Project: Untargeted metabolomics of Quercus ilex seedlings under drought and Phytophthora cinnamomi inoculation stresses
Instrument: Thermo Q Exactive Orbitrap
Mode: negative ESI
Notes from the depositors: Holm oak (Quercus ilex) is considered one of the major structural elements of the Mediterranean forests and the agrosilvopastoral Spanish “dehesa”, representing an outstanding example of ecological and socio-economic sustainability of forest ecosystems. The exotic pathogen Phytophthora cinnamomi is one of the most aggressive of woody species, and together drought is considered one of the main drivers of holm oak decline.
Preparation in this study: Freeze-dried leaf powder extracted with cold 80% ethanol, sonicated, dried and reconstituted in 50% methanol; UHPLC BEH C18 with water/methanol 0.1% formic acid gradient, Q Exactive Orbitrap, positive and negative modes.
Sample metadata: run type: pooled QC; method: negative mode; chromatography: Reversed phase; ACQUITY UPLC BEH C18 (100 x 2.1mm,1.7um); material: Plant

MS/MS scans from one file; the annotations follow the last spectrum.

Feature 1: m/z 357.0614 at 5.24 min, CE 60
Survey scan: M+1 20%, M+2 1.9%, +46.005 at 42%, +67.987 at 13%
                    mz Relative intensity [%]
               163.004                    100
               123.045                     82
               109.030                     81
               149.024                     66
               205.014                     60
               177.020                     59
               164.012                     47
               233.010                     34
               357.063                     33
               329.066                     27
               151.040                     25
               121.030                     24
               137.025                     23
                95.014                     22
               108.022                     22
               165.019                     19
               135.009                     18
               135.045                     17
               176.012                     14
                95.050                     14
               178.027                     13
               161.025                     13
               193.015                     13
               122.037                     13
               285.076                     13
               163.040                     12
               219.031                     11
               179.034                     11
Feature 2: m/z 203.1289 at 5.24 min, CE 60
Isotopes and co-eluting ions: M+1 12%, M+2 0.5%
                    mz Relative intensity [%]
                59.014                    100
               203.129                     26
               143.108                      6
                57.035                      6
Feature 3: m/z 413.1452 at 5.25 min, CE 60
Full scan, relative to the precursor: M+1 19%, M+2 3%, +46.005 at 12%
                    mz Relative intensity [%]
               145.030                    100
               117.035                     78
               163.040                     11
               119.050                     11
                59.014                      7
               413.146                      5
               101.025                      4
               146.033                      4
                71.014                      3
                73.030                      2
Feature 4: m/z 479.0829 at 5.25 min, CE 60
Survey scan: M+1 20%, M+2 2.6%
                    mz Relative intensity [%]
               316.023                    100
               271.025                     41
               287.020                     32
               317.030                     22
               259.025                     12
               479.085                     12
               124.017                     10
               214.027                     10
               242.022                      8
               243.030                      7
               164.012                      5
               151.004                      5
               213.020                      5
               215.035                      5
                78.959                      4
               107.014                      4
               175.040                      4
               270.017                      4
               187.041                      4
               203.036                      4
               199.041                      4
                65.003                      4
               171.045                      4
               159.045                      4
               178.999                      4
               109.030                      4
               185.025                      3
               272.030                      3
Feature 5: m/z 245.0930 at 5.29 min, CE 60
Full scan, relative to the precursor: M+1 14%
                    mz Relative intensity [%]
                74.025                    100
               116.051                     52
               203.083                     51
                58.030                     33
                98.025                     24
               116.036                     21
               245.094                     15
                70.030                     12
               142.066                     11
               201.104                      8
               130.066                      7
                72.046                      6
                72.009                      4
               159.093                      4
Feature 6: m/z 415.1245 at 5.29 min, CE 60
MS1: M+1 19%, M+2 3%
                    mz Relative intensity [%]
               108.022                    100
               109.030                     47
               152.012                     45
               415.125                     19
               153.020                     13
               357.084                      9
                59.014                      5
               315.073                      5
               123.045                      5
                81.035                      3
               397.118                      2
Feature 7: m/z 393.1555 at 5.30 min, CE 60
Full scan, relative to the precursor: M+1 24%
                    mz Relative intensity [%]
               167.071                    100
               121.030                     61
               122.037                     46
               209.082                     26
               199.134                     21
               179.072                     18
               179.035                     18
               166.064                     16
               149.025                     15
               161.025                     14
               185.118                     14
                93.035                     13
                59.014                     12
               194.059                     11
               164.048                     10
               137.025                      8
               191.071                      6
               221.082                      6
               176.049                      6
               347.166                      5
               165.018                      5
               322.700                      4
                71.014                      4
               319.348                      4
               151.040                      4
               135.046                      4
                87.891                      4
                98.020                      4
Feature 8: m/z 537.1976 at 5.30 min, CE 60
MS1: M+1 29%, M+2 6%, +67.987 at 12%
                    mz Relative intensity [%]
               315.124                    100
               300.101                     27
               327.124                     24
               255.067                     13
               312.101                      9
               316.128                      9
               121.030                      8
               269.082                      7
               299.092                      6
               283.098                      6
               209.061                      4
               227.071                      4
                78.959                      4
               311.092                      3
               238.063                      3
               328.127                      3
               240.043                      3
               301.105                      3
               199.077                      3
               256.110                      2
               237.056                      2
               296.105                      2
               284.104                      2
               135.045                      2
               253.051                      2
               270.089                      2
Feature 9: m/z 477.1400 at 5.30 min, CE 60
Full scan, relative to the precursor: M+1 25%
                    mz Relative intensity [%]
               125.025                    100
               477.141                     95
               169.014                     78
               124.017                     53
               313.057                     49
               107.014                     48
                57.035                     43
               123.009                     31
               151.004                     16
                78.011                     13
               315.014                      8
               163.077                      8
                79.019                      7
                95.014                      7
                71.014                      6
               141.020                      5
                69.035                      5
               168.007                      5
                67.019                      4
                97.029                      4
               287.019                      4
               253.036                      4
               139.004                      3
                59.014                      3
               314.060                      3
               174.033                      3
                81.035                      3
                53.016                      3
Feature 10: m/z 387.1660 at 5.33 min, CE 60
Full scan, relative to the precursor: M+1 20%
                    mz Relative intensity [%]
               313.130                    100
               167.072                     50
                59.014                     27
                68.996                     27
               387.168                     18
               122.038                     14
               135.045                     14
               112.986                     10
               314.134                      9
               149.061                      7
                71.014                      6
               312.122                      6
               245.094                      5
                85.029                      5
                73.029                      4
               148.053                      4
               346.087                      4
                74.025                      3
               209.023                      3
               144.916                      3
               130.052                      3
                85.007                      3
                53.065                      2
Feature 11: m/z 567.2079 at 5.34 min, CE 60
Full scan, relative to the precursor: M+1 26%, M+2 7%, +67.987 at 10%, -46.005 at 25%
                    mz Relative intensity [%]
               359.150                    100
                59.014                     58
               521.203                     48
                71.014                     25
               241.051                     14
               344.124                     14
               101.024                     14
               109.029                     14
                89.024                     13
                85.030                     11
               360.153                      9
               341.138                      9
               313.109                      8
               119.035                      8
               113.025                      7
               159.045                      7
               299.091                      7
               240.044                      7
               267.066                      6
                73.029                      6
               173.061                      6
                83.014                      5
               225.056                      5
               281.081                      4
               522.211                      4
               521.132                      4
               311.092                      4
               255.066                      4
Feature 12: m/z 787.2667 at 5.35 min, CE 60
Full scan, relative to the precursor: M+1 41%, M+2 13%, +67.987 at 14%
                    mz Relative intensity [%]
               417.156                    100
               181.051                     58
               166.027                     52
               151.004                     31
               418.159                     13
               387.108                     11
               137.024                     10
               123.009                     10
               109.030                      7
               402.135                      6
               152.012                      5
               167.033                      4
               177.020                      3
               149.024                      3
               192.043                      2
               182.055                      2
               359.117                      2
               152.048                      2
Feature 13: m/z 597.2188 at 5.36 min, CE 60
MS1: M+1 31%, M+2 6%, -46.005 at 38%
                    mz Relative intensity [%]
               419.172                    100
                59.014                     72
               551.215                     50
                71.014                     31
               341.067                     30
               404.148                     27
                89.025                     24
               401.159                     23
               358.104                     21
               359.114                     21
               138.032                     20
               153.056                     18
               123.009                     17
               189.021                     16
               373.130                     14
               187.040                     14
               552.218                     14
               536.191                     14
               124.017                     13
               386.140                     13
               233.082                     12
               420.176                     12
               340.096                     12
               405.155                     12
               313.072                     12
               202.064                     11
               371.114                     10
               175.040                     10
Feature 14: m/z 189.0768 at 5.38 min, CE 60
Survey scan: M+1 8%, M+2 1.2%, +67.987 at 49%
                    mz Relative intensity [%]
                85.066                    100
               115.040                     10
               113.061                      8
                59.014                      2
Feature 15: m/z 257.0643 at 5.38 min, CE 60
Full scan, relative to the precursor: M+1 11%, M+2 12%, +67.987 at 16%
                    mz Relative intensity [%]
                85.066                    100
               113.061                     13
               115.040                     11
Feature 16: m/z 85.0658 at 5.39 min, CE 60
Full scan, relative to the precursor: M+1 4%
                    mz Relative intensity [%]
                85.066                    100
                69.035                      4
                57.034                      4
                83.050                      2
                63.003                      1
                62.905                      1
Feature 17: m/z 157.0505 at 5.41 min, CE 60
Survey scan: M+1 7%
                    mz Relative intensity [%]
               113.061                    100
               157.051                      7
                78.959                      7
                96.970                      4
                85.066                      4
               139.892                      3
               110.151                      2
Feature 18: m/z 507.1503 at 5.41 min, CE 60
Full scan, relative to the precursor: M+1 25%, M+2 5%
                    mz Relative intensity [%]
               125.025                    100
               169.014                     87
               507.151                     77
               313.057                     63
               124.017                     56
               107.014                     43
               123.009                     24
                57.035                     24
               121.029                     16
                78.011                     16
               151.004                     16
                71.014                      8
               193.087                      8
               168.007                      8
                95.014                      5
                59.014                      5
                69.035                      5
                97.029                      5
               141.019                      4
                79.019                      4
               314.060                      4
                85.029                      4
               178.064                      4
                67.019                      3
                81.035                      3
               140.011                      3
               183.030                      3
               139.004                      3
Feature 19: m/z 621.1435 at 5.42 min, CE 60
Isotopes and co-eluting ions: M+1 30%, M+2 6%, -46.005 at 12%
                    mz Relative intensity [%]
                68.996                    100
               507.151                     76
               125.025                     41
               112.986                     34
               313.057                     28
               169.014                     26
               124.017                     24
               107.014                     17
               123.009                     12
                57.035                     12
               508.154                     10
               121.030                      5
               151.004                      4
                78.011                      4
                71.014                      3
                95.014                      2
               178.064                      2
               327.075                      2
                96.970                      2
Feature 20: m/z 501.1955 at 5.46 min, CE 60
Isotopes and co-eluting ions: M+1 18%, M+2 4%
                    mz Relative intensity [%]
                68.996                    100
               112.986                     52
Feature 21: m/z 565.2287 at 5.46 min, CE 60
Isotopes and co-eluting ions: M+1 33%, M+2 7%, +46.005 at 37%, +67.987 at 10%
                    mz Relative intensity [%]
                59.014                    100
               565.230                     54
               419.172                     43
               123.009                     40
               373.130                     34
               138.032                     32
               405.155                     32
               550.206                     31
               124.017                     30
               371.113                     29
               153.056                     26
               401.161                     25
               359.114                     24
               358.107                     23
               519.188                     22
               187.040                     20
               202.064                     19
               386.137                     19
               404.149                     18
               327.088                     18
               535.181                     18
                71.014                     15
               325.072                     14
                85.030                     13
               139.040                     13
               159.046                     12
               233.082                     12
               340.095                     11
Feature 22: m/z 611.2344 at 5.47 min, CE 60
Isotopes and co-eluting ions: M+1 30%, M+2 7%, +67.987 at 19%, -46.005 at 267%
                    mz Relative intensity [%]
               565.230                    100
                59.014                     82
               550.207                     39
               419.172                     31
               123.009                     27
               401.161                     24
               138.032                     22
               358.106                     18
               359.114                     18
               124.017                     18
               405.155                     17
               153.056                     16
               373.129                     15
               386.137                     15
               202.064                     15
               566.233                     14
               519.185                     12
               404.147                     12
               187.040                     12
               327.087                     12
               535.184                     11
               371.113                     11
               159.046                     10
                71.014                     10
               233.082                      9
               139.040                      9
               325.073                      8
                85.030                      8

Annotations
1 (357.0614): Composition C18H13O8-; not identified further. Likely class: Flavonoids. Estimated probability 1.00.
Peaks: 357.063 = C18H13O8- (precursor) | 329.066 = C17H13O7- | 219.031 = C11H7O5- | 193.015 = C9H5O5- | 179.034 = C9H7O4- | 178.027 = C9H6O4-• | 177.020 = C9H5O4- | 165.019 = C8H5O4- | 163.040 = C9H7O3- | 161.025 = C9H5O3- | 151.040 = C8H7O3- | 149.024 = C8H5O3- | 137.025 = C7H5O3- | 135.045 = C8H7O2- | 123.045 = C7H7O2- | 122.037 = C7H6O2-• | 121.030 = C7H5O2- | 109.030 = C6H5O2- | 108.022 = C6H4O2-• | 95.050 = C6H7O- | 95.014 = C5H3O2-
2 (203.1289): Composition C10H19O4-; not identified further. Estimated probability 1.00.
Peaks: 203.129 = C10H19O4- (precursor) | 143.108 = C8H15O2- | 59.014 = C2H3O2- | 57.035 = C3H5O-
3 (413.1452): Composition C19H25O10-; not identified further.
Peaks: 413.146 = C19H25O10- (precursor) | 163.040 = C9H7O3- | 145.030 = C9H5O2- | 119.050 = C8H7O- | 117.035 = C8H5O- | 59.014 = C2H3O2-
4 (479.0829): C21H20O13, seen as [M-H]-. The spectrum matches Myricetin-3-O-galactoside, O=c1c(OC2OC(CO)C(O)C(O)C2O)c(-c2cc(O)c(O)c(O)c2)oc2cc(O)cc(O)c12 (MSI level 2). Isomers are not excluded.
Peaks: 479.085 = C21H19O13- (precursor) | 317.030 = C15H9O8- | 316.023 = C15H8O8-• | 259.025 = C13H7O6- | 243.030 = C13H7O5- | 215.035 = C12H7O4- | 203.036 = C11H7O4- | 199.041 = C12H7O3- | 187.041 = C11H7O3- | 175.040 = C10H7O3- | 171.045 = C11H7O2- | 159.045 = C10H7O2- | 124.017 = C6H4O3-• | 109.030 = C6H5O2- | 65.003 = C4HO-
5 (245.0930): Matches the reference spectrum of N-Acetyltryptophan. Formula C13H14N2O3, ion [M-H]-, structure CC(=O)NC(Cc1c[nH]c2ccccc12)C(=O)O.
Peaks: 245.094 = C13H13N2O3- (precursor) | 203.083 = C11H11N2O2- | 201.104 = C12H13N2O- | 159.093 = C10H11N2- | 142.066 = C10H8N- | 130.066 = C9H8N- (*Cc1c[nH]c2ccccc12) | 116.051 = C8H6N- (*c1c[nH]c2ccccc12) | 116.036 = C4H6NO3- (*C(NC(C)=O)C(=O)O) | 98.025 = C4H4NO2- | 74.025 = C2H4NO2- glycinate | 72.046 = C3H6NO- | 72.009 = C2H2NO2- | 70.030 = C3H4NO- | 58.030 = C2H4NO-
6 (415.1245): Likely formula C18H24O11 ([M-H]-, ion C18H23O11-).
Peaks: 415.125 = C18H23O11- (precursor) | 357.084 = C15H17O10- | 315.073 = C13H15O9- | 153.020 = C7H5O4- | 152.012 = C7H4O4-• | 123.045 = C7H7O2- | 109.030 = C6H5O2- | 108.022 = C6H4O2-• | 59.014 = C2H3O2-
7 (393.1555): Composition C20H25O8-; not identified further. Estimated probability 0.96.
Peaks: 221.082 = C12H13O4- | 209.082 = C11H13O4- | 199.134 = C11H19O3- | 194.059 = C10H10O4-• | 191.071 = C11H11O3- | 185.118 = C10H17O3- | 179.072 = C10H11O3- | 179.035 = C9H7O4- | 167.071 = C9H11O3- | 166.064 = C9H10O3-• | 161.025 = C9H5O3- | 151.040 = C8H7O3- | 149.025 = C8H5O3- | 137.025 = C7H5O3- | 122.037 = C7H6O2-• | 121.030 = C7H5O2- | 93.035 = C6H5O- | 71.014 = C3H3O2- | 59.014 = C2H3O2-
8 (537.1976): Composition C26H33O12-; not identified further.
Peaks: 327.124 = C19H19O5- | 315.124 = C18H19O5- | 300.101 = C17H16O5-• | 299.092 = C17H15O5- | 283.098 = C17H15O4- | 269.082 = C16H13O4- | 255.067 = C15H11O4- | 121.030 = C7H5O2-
9 (477.1400): Composition C23H25O11-; not identified further. Estimated probability 1.00.
Peaks: 477.141 = C23H25O11- (precursor) | 313.057 = C13H13O9- | 169.014 = C7H5O5- | 163.077 = C10H11O2- | 141.020 = C6H5O4- | 125.025 = C6H5O3- | 124.017 = C6H4O3-• | 95.014 = C5H3O2- | 79.019 = C5H3O- | 71.014 = C3H3O2- | 69.035 = C4H5O- | 67.019 = C4H3O- | 57.035 = C3H5O-
10 (387.1660): Composition C18H27O9-; not identified further.
Peaks: 387.168 = C18H27O9- (precursor) | 313.130 = C15H21O7- | 167.072 = C9H11O3- | 149.061 = C9H9O2- | 135.045 = C8H7O2- | 122.038 = C7H6O2-• | 85.029 = C4H5O2- | 73.029 = C3H5O2- | 71.014 = C3H3O2- | 59.014 = C2H3O2-
11 (567.2079): Composition C27H35O13-; not identified further.
Peaks: 521.203 = C26H33O11- | 359.150 = C20H23O6- | 313.109 = C18H17O5- | 311.092 = C18H15O5- | 281.081 = C17H13O4- | 267.066 = C16H11O4- | 255.066 = C15H11O4- | 241.051 = C14H9O4- | 225.056 = C14H9O3- | 173.061 = C11H9O2- | 159.045 = C10H7O2- | 119.035 = C4H7O4- | 113.025 = C5H5O3- | 109.029 = C6H5O2- | 101.024 = C4H5O3- | 89.024 = C3H5O3- | 85.030 = C4H5O2- | 83.014 = C4H3O2- | 73.029 = C3H5O2- | 71.014 = C3H3O2- | 59.014 = C2H3O2-
12 (787.2667): C34H46O18, seen as [M+HCOO]-. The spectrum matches Eleutheroside E, COc1cc(C2OCC3C(c4cc(OC)c(OC5OC(CO)C(O)C(O)C5O)c(OC)c4)OCC23)cc(OC)c1OC1OC(CO)C(O)C(O)C1O (MSI level 2). Regioisomers cannot be ruled out by MS2.
Peaks: 417.156 = C22H25O8- | 387.108 = C20H19O8- | 181.051 = C9H9O4- | 177.020 = C9H5O4- | 166.027 = C8H6O4-• | 137.024 = C7H5O3- | 109.030 = C6H5O2-
13 (597.2188): Composition C28H37O14-; not identified further. Likely class: Lignan glycosides.
Peaks: 551.215 = C27H35O12- | 536.191 = C26H32O12-• | 419.172 = C22H27O8- | 405.155 = C21H25O8- | 404.148 = C21H24O8-• | 373.130 = C20H21O7- | 371.114 = C20H19O7- | 359.114 = C19H19O7- | 340.096 = C19H16O6-• | 313.072 = C17H13O6- | 233.082 = C13H13O4- | 202.064 = C12H10O3-• | 187.040 = C11H7O3- | 175.040 = C10H7O3- | 153.056 = C8H9O3- | 138.032 = C7H6O3-• | 124.017 = C6H4O3-• | 89.025 = C3H5O3- | 71.014 = C3H3O2- | 59.014 = C2H3O2-
14 (189.0768): Composition C8H13O5-; not identified further. Estimated probability 1.00.
Peaks: 115.040 = C5H7O3- | 113.061 = C6H9O2- | 85.066 = C5H9O-
15 (257.0643): Likely formula C8H14O5 ([M-H+HCOONa]-, ion C9H14NaO7-). Another ion of the same compound would help confirm this. Estimated probability 0.91.
Peaks: 115.040 = C5H7O3- | 113.061 = C6H9O2- | 85.066 = C5H9O-
16 (85.0658): Likely formula C5H10O ([M-H]-, ion C5H9O-).
Structure candidates for C5H10O [M-H]-, most likely first: PRENOL, CC(C)=CCO 0.12 | 2-Methyl-2-buten-1-ol, CC=C(C)CO 0.04 | Pentanal, CCCCC=O 0.04 | other 0.80
Peaks: 85.066 = C5H9O- (precursor) | 69.035 = C4H5O- | 57.034 = C3H5O-
17 (157.0505): Likely formula C7H10O4 ([M-H]-, ion C7H9O4-). Estimated probability 0.99.
Peaks: 157.051 = C7H9O4- (precursor) | 113.061 = C6H9O2-
18 (507.1503): Composition C24H27O12-; not identified further. Estimated probability 0.99.
Peaks: 507.151 = C24H27O12- (precursor) | 313.057 = C13H13O9- | 193.087 = C11H13O3- | 169.014 = C7H5O5- | 141.019 = C6H5O4- | 125.025 = C6H5O3- | 124.017 = C6H4O3-• | 121.029 = C7H5O2- | 97.029 = C5H5O2- | 95.014 = C5H3O2- | 79.019 = C5H3O- | 71.014 = C3H3O2- | 69.035 = C4H5O- | 59.014 = C2H3O2- | 57.035 = C3H5O-
19 (621.1435): Composition C26H28F3O14-; not identified further. Another ion of the same compound would help confirm this. Estimated probability 0.97.
Peaks: 169.014 = C7H5O5- | 125.025 = C6H5O3- | 124.017 = C6H4O3-• | 121.030 = C7H5O2- | 112.986 = C2F3O2- | 68.996 = CF3- | 57.035 = C3H5O-
20 (501.1955): Composition C21H34NaO12-; not identified further. Another ion of the same compound would help confirm this.
Peaks: 112.986 = C2H2NaO4- | 68.996 = CH2NaO2-
21 (565.2287): Composition C28H37O12-; not identified further.
Peaks: 565.230 = C28H37O12- (precursor) | 550.206 = C27H34O12-• | 535.181 = C26H31O12- | 519.188 = C26H31O11- | 419.172 = C22H27O8- | 405.155 = C21H25O8- | 404.149 = C21H24O8-• | 401.161 = C22H25O7- | 386.137 = C21H22O7-• | 373.130 = C20H21O7- | 371.113 = C20H19O7- | 359.114 = C19H19O7- | 358.107 = C19H18O7-• | 340.095 = C19H16O6-• | 327.088 = C18H15O6- | 233.082 = C13H13O4- | 202.064 = C12H10O3-• | 187.040 = C11H7O3- | 159.046 = C10H7O2- | 153.056 = C8H9O3- | 139.040 = C7H7O3- | 138.032 = C7H6O3-• | 124.017 = C6H4O3-• | 85.030 = C4H5O2- | 71.014 = C3H3O2- | 59.014 = C2H3O2-
22 (611.2344): Composition C29H39O14-; not identified further.
Peaks: 565.230 = C28H37O12- | 550.207 = C27H34O12-• | 535.184 = C26H31O12- | 419.172 = C22H27O8- | 405.155 = C21H25O8- | 404.147 = C21H24O8-• | 401.161 = C22H25O7- | 386.137 = C21H22O7-• | 373.129 = C20H21O7- | 359.114 = C19H19O7- | 358.106 = C19H18O7-• | 325.073 = C18H13O6- | 233.082 = C13H13O4- | 202.064 = C12H10O3-• | 187.040 = C11H7O3- | 159.046 = C10H7O2- | 153.056 = C8H9O3- | 139.040 = C7H7O3- | 138.032 = C7H6O3-• | 124.017 = C6H4O3-• | 85.030 = C4H5O2- | 71.014 = C3H3O2- | 59.014 = C2H3O2-
